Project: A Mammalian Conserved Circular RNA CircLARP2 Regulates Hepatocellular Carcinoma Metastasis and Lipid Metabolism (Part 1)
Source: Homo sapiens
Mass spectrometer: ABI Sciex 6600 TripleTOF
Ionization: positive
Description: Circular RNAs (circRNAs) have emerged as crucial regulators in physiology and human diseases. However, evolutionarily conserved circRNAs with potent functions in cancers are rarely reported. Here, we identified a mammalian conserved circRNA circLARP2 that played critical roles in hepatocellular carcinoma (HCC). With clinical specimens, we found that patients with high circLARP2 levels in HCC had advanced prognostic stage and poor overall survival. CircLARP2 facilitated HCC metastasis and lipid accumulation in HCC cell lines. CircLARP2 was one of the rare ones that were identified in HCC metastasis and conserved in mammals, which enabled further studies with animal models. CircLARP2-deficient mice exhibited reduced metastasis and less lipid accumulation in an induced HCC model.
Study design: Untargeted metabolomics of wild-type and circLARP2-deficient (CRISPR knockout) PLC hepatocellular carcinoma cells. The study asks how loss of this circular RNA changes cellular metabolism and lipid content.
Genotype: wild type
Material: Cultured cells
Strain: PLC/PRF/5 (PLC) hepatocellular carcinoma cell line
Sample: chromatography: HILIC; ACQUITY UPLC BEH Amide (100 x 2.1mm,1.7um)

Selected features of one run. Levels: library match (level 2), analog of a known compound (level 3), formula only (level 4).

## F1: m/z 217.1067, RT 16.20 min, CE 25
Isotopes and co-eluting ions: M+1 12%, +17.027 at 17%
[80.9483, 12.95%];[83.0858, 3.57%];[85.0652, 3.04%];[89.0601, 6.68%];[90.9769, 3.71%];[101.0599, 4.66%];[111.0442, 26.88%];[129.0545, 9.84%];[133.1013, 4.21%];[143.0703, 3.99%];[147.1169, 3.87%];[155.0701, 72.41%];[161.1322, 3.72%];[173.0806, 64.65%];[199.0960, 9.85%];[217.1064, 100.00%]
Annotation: The ion is C10H17O5+. Confidence 0.95.
Annotated peaks: 83.0858 C6H11+ loss of C4H6O5 | 85.0652 C5H9O+ loss of C5H8O4 | 89.0601 C4H9O2+ loss of C6H8O3 | 101.0599 C5H9O2+ loss of C5H8O3 | 111.0442 C6H7O2+ loss of C4H10O3 | 129.0545 C6H9O3+ loss of C4H8O2 | 143.0703 C7H11O3+ loss of C3H6O2 | 155.0701 C8H11O3+ loss of C2H6O2 | 173.0806 C8H13O4+ loss of C2H4O | 199.0960 C10H15O4+ loss of H2O | 217.1064 C10H17O5+ precursor

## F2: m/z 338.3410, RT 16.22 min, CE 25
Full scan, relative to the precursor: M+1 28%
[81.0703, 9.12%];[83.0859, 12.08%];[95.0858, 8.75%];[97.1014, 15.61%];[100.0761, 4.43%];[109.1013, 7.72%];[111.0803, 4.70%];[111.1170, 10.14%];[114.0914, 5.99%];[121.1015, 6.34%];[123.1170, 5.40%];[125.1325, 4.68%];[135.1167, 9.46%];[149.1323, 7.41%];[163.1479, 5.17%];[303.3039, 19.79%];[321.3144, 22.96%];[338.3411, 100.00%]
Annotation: Ion C22H44NO+, likely [M+H]+ of C22H43NO; structure open. Likely class: Fatty Acyls. Confidence 0.98.
Annotated peaks: 81.0703 C6H9+ | 83.0859 C6H11+ | 95.0858 C7H11+ | 97.1014 C7H13+ | 100.0761 C5H10NO+ | 109.1013 C8H13+ | 111.0803 C7H11O+ | 111.1170 C8H15+ | 114.0914 C6H12NO+ | 121.1015 C9H13+ | 123.1170 C9H15+ | 125.1325 C9H17+ | 135.1167 C10H15+ | 149.1323 C11H17+ loss of C11H27NO | 163.1479 C12H19+ loss of C10H25NO | 303.3039 C22H39+ loss of H2O + NH3 | 321.3144 C22H41O+ loss of NH3 | 338.3411 C22H44NO+ precursor

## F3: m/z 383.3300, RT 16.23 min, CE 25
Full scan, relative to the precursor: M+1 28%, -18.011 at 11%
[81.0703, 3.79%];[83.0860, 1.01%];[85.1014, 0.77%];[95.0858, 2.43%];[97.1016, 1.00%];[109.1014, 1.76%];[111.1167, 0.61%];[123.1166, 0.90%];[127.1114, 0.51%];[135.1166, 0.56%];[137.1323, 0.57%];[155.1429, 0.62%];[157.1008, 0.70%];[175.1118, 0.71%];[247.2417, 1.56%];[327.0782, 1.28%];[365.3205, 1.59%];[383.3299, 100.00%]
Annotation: The ion is C27H43O+. Confidence 1.00.
Structure candidates, most likely first: 0.15 3,5-cholestadien-7-one, CC(C)CCCC(C)C1CCC2C3C(=O)C=C4C=CCCC4(C)C3CCC12C as [M+H]+ | 0.15 Cholest-4,6-Dien-3-One, CC(C)CCCC(C)C1CCC2C3C=CC4=CC(=O)CCC4(C)C3CCC12C as [M+H]+ | 0.04 CC(C)CCCC(C)C1CCC2C3C(C=O)=C4C=CCCC4(C)C3CCC12C as [M+H]+ | 0.04 7-Oxocholesterol, CC(C)CCCC(C)C1CCC2C3C(=O)C=C4CC(O)CCC4(C)C3CCC12C as [M+H-H2O]+ | 0.62 something else
Annotated peaks: 81.0703 C6H9+ | 83.0860 C6H11+ | 85.1014 C6H13+ | 95.0858 C7H11+ | 97.1016 C7H13+ | 109.1014 C8H13+ | 111.1167 C8H15+ | 123.1166 C9H15+ | 127.1114 C8H15O+ | 135.1166 C10H15+ | 137.1323 C10H17+ | 155.1429 C10H19O+ | 157.1008 C12H13+ | 175.1118 C12H15O+ | 247.2417 C18H31+ loss of C9H12O | 365.3205 C27H41+ loss of H2O | 383.3299 C27H43O+ precursor

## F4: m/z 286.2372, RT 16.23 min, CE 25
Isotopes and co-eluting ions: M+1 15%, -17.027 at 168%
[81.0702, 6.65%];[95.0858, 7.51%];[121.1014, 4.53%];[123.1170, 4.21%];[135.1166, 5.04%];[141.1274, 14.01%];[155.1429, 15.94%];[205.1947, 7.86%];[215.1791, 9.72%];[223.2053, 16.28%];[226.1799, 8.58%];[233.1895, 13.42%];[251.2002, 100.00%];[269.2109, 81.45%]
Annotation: Ion C16H32NO3+, likely [M+NH4]+ of C16H28O3; structure open. Confidence 0.85.
Annotated peaks: 81.0702 C6H9+ | 95.0858 C7H11+ loss of C9H21NO3 | 121.1014 C9H13+ loss of C7H19NO3 | 123.1170 C9H15+ loss of C7H17NO3 | 135.1166 C10H15+ loss of C6H17NO3 | 141.1274 C9H17O+ loss of C7H15NO2 | 155.1429 C10H19O+ loss of C6H13NO2 | 205.1947 C15H25+ loss of CH7NO3 | 215.1791 C16H23+ loss of H9NO3 | 223.2053 C15H27O+ loss of CH5NO2 | 226.1799 C13H24NO2+ loss of C3H8O | 233.1895 C16H25O+ loss of 2 H2O + NH3 | 251.2002 C16H27O2+ loss of H2O + NH3 | 269.2109 C16H29O3+ loss of NH3

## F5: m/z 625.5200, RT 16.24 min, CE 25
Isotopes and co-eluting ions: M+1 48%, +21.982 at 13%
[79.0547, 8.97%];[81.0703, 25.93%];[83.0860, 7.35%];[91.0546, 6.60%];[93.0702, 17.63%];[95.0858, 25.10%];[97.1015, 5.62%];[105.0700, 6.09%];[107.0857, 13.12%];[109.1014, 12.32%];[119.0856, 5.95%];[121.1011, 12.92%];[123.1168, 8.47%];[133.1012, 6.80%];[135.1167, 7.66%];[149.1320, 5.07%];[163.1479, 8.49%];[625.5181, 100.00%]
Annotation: The ion is C41H69O4+. Confidence 0.94.
Annotated peaks: 79.0547 C6H7+ | 81.0703 C6H9+ | 83.0860 C6H11+ | 91.0546 C7H7+ | 93.0702 C7H9+ | 95.0858 C7H11+ | 97.1015 C7H13+ | 105.0700 C8H9+ | 107.0857 C8H11+ | 109.1014 C8H13+ | 119.0856 C9H11+ | 121.1011 C9H13+ | 123.1168 C9H15+ | 133.1012 C10H13+ | 135.1167 C10H15+ | 149.1320 C11H17+ | 163.1479 C12H19+ | 625.5181 C41H69O4+ precursor

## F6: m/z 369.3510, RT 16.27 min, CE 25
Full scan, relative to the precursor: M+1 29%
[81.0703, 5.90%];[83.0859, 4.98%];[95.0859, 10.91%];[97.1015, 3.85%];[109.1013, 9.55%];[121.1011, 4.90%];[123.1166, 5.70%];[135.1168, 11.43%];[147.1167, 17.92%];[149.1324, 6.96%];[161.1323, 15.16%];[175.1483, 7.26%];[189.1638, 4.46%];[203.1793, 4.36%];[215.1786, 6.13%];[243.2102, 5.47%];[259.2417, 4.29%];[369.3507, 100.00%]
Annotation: The ion is C27H45+. Confidence 1.00.
Annotated peaks: 81.0703 C6H9+ | 83.0859 C6H11+ | 95.0859 C7H11+ | 97.1015 C7H13+ | 109.1013 C8H13+ | 121.1011 C9H13+ | 123.1166 C9H15+ | 135.1168 C10H15+ | 147.1167 C11H15+ | 149.1324 C11H17+ | 161.1323 C12H17+ | 175.1483 C13H19+ loss of C14H26 | 189.1638 C14H21+ loss of C13H24 | 203.1793 C15H23+ loss of C12H22 | 243.2102 C18H27+ loss of C9H18 | 259.2417 C19H31+ loss of C8H14 | 369.3507 C27H45+ precursor

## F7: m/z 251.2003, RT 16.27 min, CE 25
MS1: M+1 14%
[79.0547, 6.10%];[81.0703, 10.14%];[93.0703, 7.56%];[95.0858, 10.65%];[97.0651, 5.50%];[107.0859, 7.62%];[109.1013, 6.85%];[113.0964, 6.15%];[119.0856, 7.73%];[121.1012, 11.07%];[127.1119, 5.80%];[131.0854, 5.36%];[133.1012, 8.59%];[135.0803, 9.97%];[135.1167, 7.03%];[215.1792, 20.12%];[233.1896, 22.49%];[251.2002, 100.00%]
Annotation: The ion is C16H27O2+. Confidence 1.00.
Annotated peaks: 79.0547 C6H7+ loss of C10H20O2 | 81.0703 C6H9+ loss of C10H18O2 | 93.0703 C7H9+ loss of C9H18O2 | 95.0858 C7H11+ loss of C9H16O2 | 97.0651 C6H9O+ loss of C10H18O | 107.0859 C8H11+ loss of C8H16O2 | 109.1013 C8H13+ loss of C8H14O2 | 113.0964 C7H13O+ loss of C9H14O | 119.0856 C9H11+ loss of C7H16O2 | 121.1012 C9H13+ loss of C7H14O2 | 127.1119 C8H15O+ loss of C8H12O | 131.0854 C10H11+ loss of C6H16O2 | 133.1012 C10H13+ loss of C6H14O2 | 135.0803 C9H11O+ loss of C7H16O | 135.1167 C10H15+ loss of C6H12O2 | 215.1792 C16H23+ loss of 2 H2O | 233.1896 C16H25O+ loss of H2O | 251.2002 C16H27O2+ precursor

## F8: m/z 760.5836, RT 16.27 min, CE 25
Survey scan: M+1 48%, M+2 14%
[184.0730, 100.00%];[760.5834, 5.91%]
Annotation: Ion C42H83NO8P+, likely [M+H]+ of C42H82NO8P; structure open. Likely class: Glycerophospholipids. Confidence 0.94.
Annotated peaks: 184.0730 C5H15NO4P+ | 760.5834 C42H83NO8P+ precursor

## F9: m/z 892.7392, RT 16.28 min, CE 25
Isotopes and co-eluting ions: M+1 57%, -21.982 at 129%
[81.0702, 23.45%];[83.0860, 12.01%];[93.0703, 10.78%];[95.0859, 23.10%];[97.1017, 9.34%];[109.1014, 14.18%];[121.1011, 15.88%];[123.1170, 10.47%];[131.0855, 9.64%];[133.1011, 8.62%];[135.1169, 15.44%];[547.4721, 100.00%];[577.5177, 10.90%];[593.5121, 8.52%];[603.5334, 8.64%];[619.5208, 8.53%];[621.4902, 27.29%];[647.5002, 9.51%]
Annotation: Ion C57H98NO6+, likely [M+NH4]+ of C57H94O6; structure open. Confidence 0.94.
Annotated peaks: 81.0702 C6H9+ | 83.0860 C6H11+ | 93.0703 C7H9+ | 95.0859 C7H11+ | 97.1017 C7H13+ | 109.1014 C8H13+ | 121.1011 C9H13+ | 123.1170 C9H15+ | 131.0855 C10H11+ | 133.1011 C10H13+ | 135.1169 C10H15+ | 547.4721 C35H63O4+ | 577.5177 C37H69O4+ | 603.5334 C39H71O4+ | 621.4902 C41H65O4+

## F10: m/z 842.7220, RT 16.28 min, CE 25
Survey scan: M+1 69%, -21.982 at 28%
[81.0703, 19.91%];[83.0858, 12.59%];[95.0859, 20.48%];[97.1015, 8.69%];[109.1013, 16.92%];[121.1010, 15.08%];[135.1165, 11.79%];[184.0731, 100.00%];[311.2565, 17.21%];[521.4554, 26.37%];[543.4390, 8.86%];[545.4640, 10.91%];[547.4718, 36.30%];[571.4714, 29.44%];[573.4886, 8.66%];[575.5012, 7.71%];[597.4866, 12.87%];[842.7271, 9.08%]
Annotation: triacylglycerol; TG 50:5; C53H92O6; [M+NH4]+.
Annotated peaks: 81.0703 C6H9+ | 83.0858 C6H11+ | 95.0859 C7H11+ | 97.1015 C7H13+ | 109.1013 C8H13+ | 121.1010 C9H13+ | 135.1165 C10H15+ | 521.4554 C33H61O4+ | 547.4718 C35H63O4+ | 571.4714 C37H63O4+ | 573.4886 C37H65O4+ | 597.4866 C39H65O4+ | 842.7271 C53H96NO6+ precursor

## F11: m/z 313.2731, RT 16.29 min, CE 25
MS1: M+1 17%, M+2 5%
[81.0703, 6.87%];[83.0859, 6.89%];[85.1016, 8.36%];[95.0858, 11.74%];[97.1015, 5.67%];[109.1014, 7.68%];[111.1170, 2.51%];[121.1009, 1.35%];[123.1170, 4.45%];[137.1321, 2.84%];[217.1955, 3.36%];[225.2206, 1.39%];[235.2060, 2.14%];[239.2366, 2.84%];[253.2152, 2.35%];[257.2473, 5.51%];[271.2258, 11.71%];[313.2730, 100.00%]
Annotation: The ion is C19H37O3+. Possibly formed in the source. Confidence 1.00.
Annotated peaks: 81.0703 C6H9+ | 83.0859 C6H11+ | 85.1016 C6H13+ | 95.0858 C7H11+ | 97.1015 C7H13+ | 109.1014 C8H13+ | 111.1170 C8H15+ | 121.1009 C9H13+ loss of C10H24O3 | 123.1170 C9H15+ loss of C10H22O3 | 137.1321 C10H17+ loss of C9H20O3 | 217.1955 C16H25+ loss of C3H12O3 | 225.2206 C15H29O+ loss of C4H8O2 | 235.2060 C16H27O+ loss of C3H10O2 | 239.2366 C16H31O+ loss of C3H6O2 | 257.2473 C16H33O2+ loss of C3H4O | 313.2730 C19H37O3+ precursor

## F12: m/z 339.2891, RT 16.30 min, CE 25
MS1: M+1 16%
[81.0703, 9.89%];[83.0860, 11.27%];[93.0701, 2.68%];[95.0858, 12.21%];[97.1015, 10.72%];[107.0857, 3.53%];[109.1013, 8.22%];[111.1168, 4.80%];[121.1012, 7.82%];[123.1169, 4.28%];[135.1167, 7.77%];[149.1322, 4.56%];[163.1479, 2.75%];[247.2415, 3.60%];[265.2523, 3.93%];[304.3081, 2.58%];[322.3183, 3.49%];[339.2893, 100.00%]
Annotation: The ion is C21H39O3+. Possibly formed in the source. Confidence 1.00.
Annotated peaks: 81.0703 C6H9+ | 83.0860 C6H11+ | 93.0701 C7H9+ | 95.0858 C7H11+ | 97.1015 C7H13+ | 107.0857 C8H11+ | 109.1013 C8H13+ | 111.1168 C8H15+ | 121.1012 C9H13+ | 123.1169 C9H15+ | 135.1167 C10H15+ | 149.1322 C11H17+ loss of C10H22O3 | 163.1479 C12H19+ loss of C9H20O3 | 247.2415 C18H31+ loss of C3H8O3 | 265.2523 C18H33O+ loss of C3H6O2 | 339.2893 C21H39O3+ precursor

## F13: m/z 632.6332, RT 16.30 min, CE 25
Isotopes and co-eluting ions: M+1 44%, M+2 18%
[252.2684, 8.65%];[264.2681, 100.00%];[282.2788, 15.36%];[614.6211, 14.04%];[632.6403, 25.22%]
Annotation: Level 3: Cer 18:1;O2/24:0 | C42H83NO3 | [M+H-H2O]+.
Annotated peaks: 252.2684 C17H34N+ | 264.2681 C18H34N+ | 282.2788 C18H36NO+ | 632.6403 C42H82NO2+ precursor

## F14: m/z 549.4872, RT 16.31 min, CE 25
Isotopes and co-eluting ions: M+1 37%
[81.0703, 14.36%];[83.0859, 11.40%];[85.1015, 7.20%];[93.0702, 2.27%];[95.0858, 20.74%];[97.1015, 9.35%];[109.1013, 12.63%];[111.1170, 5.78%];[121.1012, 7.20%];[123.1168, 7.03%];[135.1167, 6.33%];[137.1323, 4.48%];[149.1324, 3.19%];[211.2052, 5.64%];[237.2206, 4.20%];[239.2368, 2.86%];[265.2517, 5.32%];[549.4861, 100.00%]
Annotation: The ion is C35H65O4+. Confidence 1.00.
Annotated peaks: 81.0703 C6H9+ | 83.0859 C6H11+ | 85.1015 C6H13+ | 93.0702 C7H9+ | 95.0858 C7H11+ | 97.1015 C7H13+ | 109.1013 C8H13+ | 111.1170 C8H15+ | 121.1012 C9H13+ | 123.1168 C9H15+ | 135.1167 C10H15+ | 137.1323 C10H17+ | 149.1324 C11H17+ | 211.2052 C14H27O+ | 237.2206 C16H29O+ | 239.2368 C16H31O+ | 549.4861 C35H65O4+ precursor

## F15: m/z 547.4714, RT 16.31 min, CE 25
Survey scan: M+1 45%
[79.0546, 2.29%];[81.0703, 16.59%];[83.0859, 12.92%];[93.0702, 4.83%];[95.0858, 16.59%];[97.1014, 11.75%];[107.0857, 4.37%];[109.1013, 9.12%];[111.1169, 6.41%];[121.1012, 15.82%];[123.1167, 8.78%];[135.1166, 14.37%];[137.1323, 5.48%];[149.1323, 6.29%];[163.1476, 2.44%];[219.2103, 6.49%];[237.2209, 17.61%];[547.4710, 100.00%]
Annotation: The ion is C35H63O4+. Confidence 0.99.
Annotated peaks: 79.0546 C6H7+ | 81.0703 C6H9+ | 83.0859 C6H11+ | 93.0702 C7H9+ | 95.0858 C7H11+ | 97.1014 C7H13+ | 107.0857 C8H11+ | 109.1013 C8H13+ | 111.1169 C8H15+ | 121.1012 C9H13+ | 123.1167 C9H15+ | 135.1166 C10H15+ | 137.1323 C10H17+ | 149.1323 C11H17+ | 163.1476 C12H19+ | 219.2103 C16H27+ | 237.2209 C16H29O+ | 547.4710 C35H63O4+ precursor

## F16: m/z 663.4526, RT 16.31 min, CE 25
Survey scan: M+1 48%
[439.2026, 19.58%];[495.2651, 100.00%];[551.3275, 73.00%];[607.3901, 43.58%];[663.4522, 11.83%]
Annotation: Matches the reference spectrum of Tris(2,4-di-tert-butylphenyl)phosphate. Formula C42H63O4P, ion [M+H]+, structure CC(C)(C)c1ccc(OP(=O)(Oc2ccc(C(C)(C)C)cc2C(C)(C)C)Oc2ccc(C(C)(C)C)cc2C(C)(C)C)c(C(C)(C)C)c1. Regioisomers cannot be ruled out by MS2.
Annotated peaks: 439.2026 C26H32O4P+ | 495.2651 C30H40O4P+ loss of C12H24 | 551.3275 C34H48O4P+ loss of C8H16 | 607.3901 C38H56O4P+ loss of C4H8 | 663.4522 C42H64O4P+ precursor

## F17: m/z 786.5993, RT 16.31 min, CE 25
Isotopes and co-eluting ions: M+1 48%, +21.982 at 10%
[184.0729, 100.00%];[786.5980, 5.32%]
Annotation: The ion is C44H85NO8P+. Confidence 1.00.
Annotated peaks: 184.0729 C5H15NO4P+ | 786.5980 C44H85NO8P+ precursor

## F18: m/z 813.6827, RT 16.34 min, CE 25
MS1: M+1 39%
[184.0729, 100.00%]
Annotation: SM 42:2;O2, C47H93N2O6P, [M+H]+; sphingomyelin by its class-specific fragments. Sum composition; the individual chains are not resolved.
Annotated peaks: 184.0729 C5H15NO4P+

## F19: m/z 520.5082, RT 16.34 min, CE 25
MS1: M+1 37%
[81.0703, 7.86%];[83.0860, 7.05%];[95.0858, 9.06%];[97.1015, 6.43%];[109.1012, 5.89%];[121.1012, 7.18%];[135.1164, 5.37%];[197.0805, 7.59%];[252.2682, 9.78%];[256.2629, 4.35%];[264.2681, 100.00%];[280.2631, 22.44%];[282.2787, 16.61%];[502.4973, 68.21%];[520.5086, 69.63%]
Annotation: Lipid: Cer 18:1;O2/16:0 (C34H67NO3, [M+H-H2O]+). Double-bond positions are not determined.
Annotated peaks: 81.0703 C6H9+ | 83.0860 C6H11+ | 95.0858 C7H11+ | 97.1015 C7H13+ | 109.1012 C8H13+ | 121.1012 C9H13+ | 135.1164 C10H15+ | 252.2682 C17H34N+ | 256.2629 C16H34NO+ | 264.2681 C18H34N+ | 280.2631 C18H34NO+ | 282.2787 C18H36NO+ | 502.4973 C34H64NO+ loss of H2O | 520.5086 C34H66NO2+ precursor

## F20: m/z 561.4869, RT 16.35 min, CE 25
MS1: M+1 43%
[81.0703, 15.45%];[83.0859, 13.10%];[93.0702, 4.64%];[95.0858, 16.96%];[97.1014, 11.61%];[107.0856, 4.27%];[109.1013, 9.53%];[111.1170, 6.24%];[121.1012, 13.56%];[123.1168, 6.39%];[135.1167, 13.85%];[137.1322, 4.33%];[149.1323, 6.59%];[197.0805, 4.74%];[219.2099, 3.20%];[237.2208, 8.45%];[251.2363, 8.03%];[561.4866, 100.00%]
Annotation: The ion is C36H65O4+. Confidence 1.00.
Annotated peaks: 81.0703 C6H9+ | 83.0859 C6H11+ | 93.0702 C7H9+ | 95.0858 C7H11+ | 97.1014 C7H13+ | 107.0856 C8H11+ | 109.1013 C8H13+ | 111.1170 C8H15+ | 121.1012 C9H13+ | 123.1168 C9H15+ | 135.1167 C10H15+ | 137.1322 C10H17+ | 149.1323 C11H17+ | 197.0805 C10H13O4+ | 219.2099 C16H27+ | 237.2208 C16H29O+ | 251.2363 C17H31O+ | 561.4866 C36H65O4+ precursor

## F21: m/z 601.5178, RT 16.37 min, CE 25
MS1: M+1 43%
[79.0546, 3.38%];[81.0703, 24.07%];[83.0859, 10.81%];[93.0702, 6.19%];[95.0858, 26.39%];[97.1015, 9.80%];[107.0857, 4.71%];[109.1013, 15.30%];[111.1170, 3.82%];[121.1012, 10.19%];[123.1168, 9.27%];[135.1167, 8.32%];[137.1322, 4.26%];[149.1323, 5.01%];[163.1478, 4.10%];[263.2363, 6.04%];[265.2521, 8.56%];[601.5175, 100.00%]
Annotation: The ion is C39H69O4+. Confidence 1.00.
Annotated peaks: 79.0546 C6H7+ | 81.0703 C6H9+ | 83.0859 C6H11+ | 93.0702 C7H9+ | 95.0858 C7H11+ | 97.1015 C7H13+ | 107.0857 C8H11+ | 109.1013 C8H13+ | 111.1170 C8H15+ | 121.1012 C9H13+ | 123.1168 C9H15+ | 135.1167 C10H15+ | 137.1322 C10H17+ | 149.1323 C11H17+ | 163.1478 C12H19+ | 263.2363 C18H31O+ | 265.2521 C18H33O+ | 601.5175 C39H69O4+ precursor

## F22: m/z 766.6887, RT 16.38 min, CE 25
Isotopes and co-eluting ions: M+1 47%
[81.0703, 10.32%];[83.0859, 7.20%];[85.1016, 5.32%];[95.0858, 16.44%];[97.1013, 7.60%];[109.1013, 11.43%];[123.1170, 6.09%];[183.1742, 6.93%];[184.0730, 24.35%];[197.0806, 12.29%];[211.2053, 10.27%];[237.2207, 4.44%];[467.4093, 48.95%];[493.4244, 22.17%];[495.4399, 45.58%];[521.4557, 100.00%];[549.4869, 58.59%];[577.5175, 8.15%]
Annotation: Lipid: TG 44:1 (C47H88O6, [M+NH4]+).
Annotated peaks: 81.0703 C6H9+ | 83.0859 C6H11+ | 85.1016 C6H13+ | 95.0858 C7H11+ | 97.1013 C7H13+ | 109.1013 C8H13+ | 123.1170 C9H15+ | 183.1742 C12H23O+ | 197.0806 C10H13O4+ | 211.2053 C14H27O+ | 237.2207 C16H29O+ | 467.4093 C29H55O4+ | 493.4244 C31H57O4+ | 495.4399 C31H59O4+ | 521.4557 C33H61O4+ | 549.4869 C35H65O4+ | 577.5175 C37H69O4+ loss of C10H23NO2

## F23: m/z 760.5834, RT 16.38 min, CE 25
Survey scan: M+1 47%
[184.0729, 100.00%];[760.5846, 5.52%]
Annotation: phosphatidylcholine; PC 34:1; C42H82NO8P; [M+H]+. Sum composition; the individual chains are not resolved.
Annotated peaks: 184.0729 C5H15NO4P+ | 760.5846 C42H83NO8P+ precursor

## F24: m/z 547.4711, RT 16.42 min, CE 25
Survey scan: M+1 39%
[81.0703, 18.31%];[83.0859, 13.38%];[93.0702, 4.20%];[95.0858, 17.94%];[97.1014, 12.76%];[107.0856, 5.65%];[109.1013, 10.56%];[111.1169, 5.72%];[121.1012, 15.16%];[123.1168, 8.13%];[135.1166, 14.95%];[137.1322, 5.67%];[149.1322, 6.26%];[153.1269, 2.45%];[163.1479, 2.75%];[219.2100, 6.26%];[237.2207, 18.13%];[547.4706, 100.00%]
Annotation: The ion is C35H63O4+. Confidence 0.99.
Annotated peaks: 81.0703 C6H9+ | 83.0859 C6H11+ | 93.0702 C7H9+ | 95.0858 C7H11+ | 97.1014 C7H13+ | 107.0856 C8H11+ | 109.1013 C8H13+ | 111.1169 C8H15+ | 121.1012 C9H13+ | 123.1168 C9H15+ | 135.1166 C10H15+ | 137.1322 C10H17+ | 149.1322 C11H17+ | 153.1269 C10H17O+ | 163.1479 C12H19+ | 219.2100 C16H27+ | 237.2207 C16H29O+ | 547.4706 C35H63O4+ precursor

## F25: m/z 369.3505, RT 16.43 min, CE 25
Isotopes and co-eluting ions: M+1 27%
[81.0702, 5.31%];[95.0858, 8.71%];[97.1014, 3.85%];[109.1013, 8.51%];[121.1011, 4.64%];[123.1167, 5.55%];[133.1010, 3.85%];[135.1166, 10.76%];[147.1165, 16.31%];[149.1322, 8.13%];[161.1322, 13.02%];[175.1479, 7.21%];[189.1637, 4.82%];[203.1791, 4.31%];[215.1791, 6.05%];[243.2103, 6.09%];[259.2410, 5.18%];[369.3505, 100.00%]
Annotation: The ion is C27H45+. Confidence 1.00.
Annotated peaks: 81.0702 C6H9+ | 95.0858 C7H11+ | 97.1014 C7H13+ | 109.1013 C8H13+ | 121.1011 C9H13+ | 123.1167 C9H15+ | 133.1010 C10H13+ | 135.1166 C10H15+ | 147.1165 C11H15+ | 149.1322 C11H17+ | 161.1322 C12H17+ | 175.1479 C13H19+ loss of C14H26 | 189.1637 C14H21+ loss of C13H24 | 203.1791 C15H23+ loss of C12H22 | 215.1791 C16H23+ loss of C11H22 | 243.2103 C18H27+ loss of C9H18 | 369.3505 C27H45+ precursor

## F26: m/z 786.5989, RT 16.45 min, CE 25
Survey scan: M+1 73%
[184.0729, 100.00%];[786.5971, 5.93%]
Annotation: Fragments are those of a phosphatidylcholine. Mass fits PC 36:2, C44H84NO8P, as [M+H]+. Only the total of carbons and double bonds is known.
Annotated peaks: 184.0729 C5H15NO4P+ | 786.5971 C44H85NO8P+ precursor

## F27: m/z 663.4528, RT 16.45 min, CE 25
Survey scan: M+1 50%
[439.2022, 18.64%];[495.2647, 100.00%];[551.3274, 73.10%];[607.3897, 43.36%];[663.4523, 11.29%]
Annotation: [M+H]+ of Tris(2,4-di-tert-butylphenyl)phosphate (C42H63O4P); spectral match. CC(C)(C)c1ccc(OP(=O)(Oc2ccc(C(C)(C)C)cc2C(C)(C)C)Oc2ccc(C(C)(C)C)cc2C(C)(C)C)c(C(C)(C)C)c1 Stereochemistry is not determined.
Annotated peaks: 439.2022 C26H32O4P+ | 495.2647 C30H40O4P+ loss of C12H24 | 551.3274 C34H48O4P+ loss of C8H16 | 607.3897 C38H56O4P+ loss of C4H8 | 663.4523 C42H64O4P+ precursor

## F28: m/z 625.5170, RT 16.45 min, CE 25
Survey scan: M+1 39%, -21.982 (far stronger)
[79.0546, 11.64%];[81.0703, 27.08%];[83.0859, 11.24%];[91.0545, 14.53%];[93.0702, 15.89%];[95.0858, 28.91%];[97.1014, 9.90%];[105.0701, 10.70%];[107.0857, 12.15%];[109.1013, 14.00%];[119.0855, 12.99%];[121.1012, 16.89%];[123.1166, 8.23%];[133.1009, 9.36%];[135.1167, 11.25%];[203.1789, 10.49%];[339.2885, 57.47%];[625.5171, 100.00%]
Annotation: Ion C41H69O4+, likely [M+H-H2O]+ of C41H70O5; structure open. Likely class: Glycerolipids. Confidence 0.97.
Annotated peaks: 79.0546 C6H7+ | 81.0703 C6H9+ | 83.0859 C6H11+ | 91.0545 C7H7+ | 93.0702 C7H9+ | 95.0858 C7H11+ | 97.1014 C7H13+ | 105.0701 C8H9+ | 107.0857 C8H11+ | 109.1013 C8H13+ | 119.0855 C9H11+ | 121.1012 C9H13+ | 123.1166 C9H15+ | 133.1009 C10H13+ | 135.1167 C10H15+ | 203.1789 C15H23+ | 339.2885 C21H39O3+ | 625.5171 C41H69O4+ precursor

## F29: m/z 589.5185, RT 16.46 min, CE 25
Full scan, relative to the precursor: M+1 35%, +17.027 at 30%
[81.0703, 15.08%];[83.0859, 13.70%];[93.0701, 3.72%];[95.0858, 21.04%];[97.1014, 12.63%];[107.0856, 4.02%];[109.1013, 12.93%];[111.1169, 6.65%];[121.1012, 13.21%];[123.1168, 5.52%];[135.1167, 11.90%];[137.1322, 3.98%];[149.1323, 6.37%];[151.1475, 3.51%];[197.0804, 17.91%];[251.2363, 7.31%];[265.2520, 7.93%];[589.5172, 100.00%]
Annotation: The ion is C38H69O4+. Likely class: Glycerolipids. Confidence 0.99.
Annotated peaks: 81.0703 C6H9+ | 83.0859 C6H11+ | 93.0701 C7H9+ | 95.0858 C7H11+ | 97.1014 C7H13+ | 107.0856 C8H11+ | 109.1013 C8H13+ | 111.1169 C8H15+ | 121.1012 C9H13+ | 123.1168 C9H15+ | 135.1167 C10H15+ | 137.1322 C10H17+ | 149.1323 C11H17+ | 151.1475 C11H19+ | 197.0804 C10H13O4+ | 251.2363 C17H31O+ | 265.2520 C18H33O+ | 589.5172 C38H69O4+ precursor
